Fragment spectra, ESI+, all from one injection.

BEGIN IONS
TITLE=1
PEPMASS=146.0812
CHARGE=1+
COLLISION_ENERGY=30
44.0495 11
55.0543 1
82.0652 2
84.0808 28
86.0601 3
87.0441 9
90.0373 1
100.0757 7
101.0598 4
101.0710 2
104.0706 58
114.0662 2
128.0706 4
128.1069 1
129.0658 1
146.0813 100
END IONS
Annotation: The ion is C6H12NO3+.

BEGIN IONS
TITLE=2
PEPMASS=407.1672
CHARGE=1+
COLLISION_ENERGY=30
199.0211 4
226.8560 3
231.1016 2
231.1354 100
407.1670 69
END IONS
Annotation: C19H28NaO8+; most likely C19H28O8 as [M+Na]+. No structure assigned.

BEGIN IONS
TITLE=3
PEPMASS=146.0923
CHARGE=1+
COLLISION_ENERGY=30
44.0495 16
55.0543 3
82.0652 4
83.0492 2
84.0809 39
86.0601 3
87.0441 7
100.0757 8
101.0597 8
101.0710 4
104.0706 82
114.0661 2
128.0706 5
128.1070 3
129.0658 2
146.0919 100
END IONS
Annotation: The ion is C5H12N3O2+.

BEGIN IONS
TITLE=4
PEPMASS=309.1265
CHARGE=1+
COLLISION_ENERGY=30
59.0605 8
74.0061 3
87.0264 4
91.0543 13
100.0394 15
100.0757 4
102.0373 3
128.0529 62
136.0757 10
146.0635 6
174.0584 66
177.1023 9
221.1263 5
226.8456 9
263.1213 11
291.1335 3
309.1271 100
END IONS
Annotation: Fragment formulas: 263.1213 C14H19N2OS+, 174.0584 C7H12NO2S+, 136.0757 C8H10NO+, 128.0529 C6H10NS+, 100.0394 C4H6NO2+, 91.0543 C7H7+. The ion is C15H21N2O3S+.

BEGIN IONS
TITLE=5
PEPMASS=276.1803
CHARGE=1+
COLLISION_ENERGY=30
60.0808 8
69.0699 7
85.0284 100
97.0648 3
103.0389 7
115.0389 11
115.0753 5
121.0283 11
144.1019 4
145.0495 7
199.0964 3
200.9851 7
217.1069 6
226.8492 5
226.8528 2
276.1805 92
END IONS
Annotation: Lipid: CAR 6:0;O (C13H25NO5, [M+H]+). Only the carbons, unsaturation and extra oxygens of the chain are known.

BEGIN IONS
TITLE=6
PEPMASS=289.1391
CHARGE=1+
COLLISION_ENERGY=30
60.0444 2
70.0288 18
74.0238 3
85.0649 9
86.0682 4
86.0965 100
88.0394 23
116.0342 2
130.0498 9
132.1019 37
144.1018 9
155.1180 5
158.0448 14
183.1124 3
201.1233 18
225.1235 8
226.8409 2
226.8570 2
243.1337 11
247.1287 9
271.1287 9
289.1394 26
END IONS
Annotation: C12H21N2O6+; most likely C12H20N2O6 as [M+H]+. No structure assigned.

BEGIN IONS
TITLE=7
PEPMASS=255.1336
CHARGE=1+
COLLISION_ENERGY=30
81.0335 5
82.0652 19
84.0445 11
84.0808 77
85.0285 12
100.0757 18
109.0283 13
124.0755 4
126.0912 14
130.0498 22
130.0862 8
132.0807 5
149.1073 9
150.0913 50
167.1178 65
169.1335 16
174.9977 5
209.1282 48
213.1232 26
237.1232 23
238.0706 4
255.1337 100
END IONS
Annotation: C12H19N2O4+; most likely C12H18N2O4 as [M+H]+. No structure assigned.
Structure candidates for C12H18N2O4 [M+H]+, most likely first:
- 2-acetamido-6-(5-oxo-2H-pyrrol-1-yl)hexanoic acid, CC(=O)NC(CCCCN1CC=CC1=O)C(=O)O (43%)
- Pyridosine, Cc1cc(=O)c(O)cn1CCCCC(N)C(=O)O (7%)
- CC#CC(=O)NCCCCC(NC(C)=O)C(=O)O (in silico) (4%)
- something else (46%)

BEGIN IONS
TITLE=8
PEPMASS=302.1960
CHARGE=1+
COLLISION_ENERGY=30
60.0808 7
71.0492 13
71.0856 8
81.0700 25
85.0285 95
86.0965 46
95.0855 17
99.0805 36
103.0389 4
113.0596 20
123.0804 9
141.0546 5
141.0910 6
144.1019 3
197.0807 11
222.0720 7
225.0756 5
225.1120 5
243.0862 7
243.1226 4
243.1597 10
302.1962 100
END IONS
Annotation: Fragment formulas: 113.0596 C6H9O2+, 99.0805 C6H11O+, 95.0855 C7H11+, 86.0965 C5H12N+, 85.0285 C4H5O2+, 81.0700 C6H9+. Fragments are those of a acylcarnitine. Mass fits CAR 8:1;O, C15H27NO5, as [M+H]+.

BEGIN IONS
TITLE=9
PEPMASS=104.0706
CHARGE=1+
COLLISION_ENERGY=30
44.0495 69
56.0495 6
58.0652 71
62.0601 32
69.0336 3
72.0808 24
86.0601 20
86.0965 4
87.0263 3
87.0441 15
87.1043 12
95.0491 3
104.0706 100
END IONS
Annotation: The ion is C4H10NO2+. May be an in-source fragment of scan 3.

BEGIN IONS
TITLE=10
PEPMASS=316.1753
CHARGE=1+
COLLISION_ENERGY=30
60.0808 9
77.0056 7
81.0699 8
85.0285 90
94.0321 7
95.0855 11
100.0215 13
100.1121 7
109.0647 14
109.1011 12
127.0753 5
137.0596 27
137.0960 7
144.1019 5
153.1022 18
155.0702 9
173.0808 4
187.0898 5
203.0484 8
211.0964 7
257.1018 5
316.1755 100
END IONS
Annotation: CAR 8:2;O2, C15H25NO6, [M+H]+; acylcarnitine by its class-specific fragments.

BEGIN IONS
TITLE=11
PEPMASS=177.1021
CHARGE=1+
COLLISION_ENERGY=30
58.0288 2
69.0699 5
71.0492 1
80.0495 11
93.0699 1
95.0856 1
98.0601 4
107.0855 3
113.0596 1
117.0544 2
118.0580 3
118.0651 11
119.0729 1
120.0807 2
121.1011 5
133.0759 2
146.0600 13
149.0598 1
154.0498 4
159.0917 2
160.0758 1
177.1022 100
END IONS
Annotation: The ion is C10H13N2O+.

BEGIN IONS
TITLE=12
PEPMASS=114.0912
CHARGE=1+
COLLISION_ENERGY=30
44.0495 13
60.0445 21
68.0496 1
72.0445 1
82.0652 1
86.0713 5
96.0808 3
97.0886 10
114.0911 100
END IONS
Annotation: The ion is C6H12NO+. Possibly formed in the source.

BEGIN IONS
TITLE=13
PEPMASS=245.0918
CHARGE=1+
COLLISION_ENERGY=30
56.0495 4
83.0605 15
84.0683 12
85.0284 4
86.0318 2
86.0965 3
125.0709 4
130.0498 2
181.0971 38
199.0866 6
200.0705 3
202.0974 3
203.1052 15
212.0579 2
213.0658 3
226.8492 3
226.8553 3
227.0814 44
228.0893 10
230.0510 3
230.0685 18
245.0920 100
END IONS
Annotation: C13H13N2O3+; most likely C13H12N2O3 as [M+H]+. No structure assigned.

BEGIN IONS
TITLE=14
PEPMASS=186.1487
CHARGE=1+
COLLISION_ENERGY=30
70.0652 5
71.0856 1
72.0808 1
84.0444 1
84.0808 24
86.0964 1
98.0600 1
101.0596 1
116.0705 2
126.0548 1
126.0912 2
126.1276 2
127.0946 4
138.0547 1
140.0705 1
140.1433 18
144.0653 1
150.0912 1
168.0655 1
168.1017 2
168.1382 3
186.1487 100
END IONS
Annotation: Peaks explained: 140.1433 C9H18N+, 84.0808 C5H10N+. C10H20NO2+; most likely C10H19NO2 as [M+H]+. No structure assigned.

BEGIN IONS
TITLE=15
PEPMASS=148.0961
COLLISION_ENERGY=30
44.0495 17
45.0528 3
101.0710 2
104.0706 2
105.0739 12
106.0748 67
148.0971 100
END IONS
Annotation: Not annotated.

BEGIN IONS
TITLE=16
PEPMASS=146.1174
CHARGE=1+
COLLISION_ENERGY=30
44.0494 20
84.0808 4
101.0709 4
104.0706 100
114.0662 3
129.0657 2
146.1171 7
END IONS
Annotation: The ion is C7H16NO2+.

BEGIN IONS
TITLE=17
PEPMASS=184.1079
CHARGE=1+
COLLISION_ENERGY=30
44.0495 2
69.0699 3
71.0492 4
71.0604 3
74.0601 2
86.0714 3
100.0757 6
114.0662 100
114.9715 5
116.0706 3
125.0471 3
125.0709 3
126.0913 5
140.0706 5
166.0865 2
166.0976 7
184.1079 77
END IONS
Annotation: C8H14N3O2+; most likely C8H13N3O2 as [M+H]+. No structure assigned.

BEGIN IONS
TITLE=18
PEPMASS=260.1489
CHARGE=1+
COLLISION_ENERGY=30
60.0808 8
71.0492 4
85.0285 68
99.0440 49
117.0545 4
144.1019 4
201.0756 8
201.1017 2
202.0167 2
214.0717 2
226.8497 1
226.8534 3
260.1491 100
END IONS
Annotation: Fragments are those of a acylcarnitine. Mass fits CAR 5:1;O, C12H21NO5, as [M+H]+.

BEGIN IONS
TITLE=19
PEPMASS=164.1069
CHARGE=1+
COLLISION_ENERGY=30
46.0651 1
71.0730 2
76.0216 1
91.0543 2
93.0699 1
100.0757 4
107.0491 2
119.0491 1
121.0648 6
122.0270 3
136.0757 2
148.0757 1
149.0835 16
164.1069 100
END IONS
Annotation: The ion is C10H14NO+.

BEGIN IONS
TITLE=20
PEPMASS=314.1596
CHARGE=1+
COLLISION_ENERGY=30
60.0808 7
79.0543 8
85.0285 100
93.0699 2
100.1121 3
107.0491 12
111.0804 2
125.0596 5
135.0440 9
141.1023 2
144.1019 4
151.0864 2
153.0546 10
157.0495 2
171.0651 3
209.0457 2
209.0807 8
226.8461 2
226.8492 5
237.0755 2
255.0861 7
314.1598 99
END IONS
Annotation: Fragments: 153.0546 C8H9O3+, 107.0491 C7H7O+, 85.0285 C4H5O2+. The ion is C15H24NO6+.

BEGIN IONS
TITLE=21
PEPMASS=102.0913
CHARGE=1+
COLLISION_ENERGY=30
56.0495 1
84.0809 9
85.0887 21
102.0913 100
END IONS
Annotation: The ion is C5H12NO+.

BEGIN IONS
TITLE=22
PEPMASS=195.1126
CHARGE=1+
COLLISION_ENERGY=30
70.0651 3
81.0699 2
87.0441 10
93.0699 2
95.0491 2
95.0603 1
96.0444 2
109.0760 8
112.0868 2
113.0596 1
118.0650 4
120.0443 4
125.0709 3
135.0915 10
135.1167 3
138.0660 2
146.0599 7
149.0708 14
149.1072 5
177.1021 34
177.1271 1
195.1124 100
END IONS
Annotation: C10H15N2O2+; most likely C10H14N2O2 as [M+H]+. No structure assigned.

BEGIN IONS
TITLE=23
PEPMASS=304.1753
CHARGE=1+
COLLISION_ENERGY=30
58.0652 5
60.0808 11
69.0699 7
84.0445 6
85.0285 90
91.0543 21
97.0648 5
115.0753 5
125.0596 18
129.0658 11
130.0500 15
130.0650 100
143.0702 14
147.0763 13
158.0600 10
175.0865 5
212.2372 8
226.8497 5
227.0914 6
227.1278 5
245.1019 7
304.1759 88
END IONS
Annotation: Level 3: CAR 7:1;O2 | C14H25NO6 | [M+H]+.

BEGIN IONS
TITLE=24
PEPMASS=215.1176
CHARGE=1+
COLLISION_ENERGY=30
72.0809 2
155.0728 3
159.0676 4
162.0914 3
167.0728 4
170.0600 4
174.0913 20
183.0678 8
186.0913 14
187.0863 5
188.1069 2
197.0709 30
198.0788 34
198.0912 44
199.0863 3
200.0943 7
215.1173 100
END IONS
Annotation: The ion is C13H15N2O+.

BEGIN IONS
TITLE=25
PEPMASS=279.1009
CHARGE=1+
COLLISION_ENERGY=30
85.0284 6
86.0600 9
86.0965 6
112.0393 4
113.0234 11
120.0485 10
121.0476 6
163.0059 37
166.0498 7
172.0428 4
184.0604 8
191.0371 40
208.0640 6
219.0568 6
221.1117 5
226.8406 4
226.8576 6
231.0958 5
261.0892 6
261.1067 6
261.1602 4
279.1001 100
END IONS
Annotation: C10H19N2O5S+; most likely C10H18N2O5S as [M+H]+. No structure assigned.
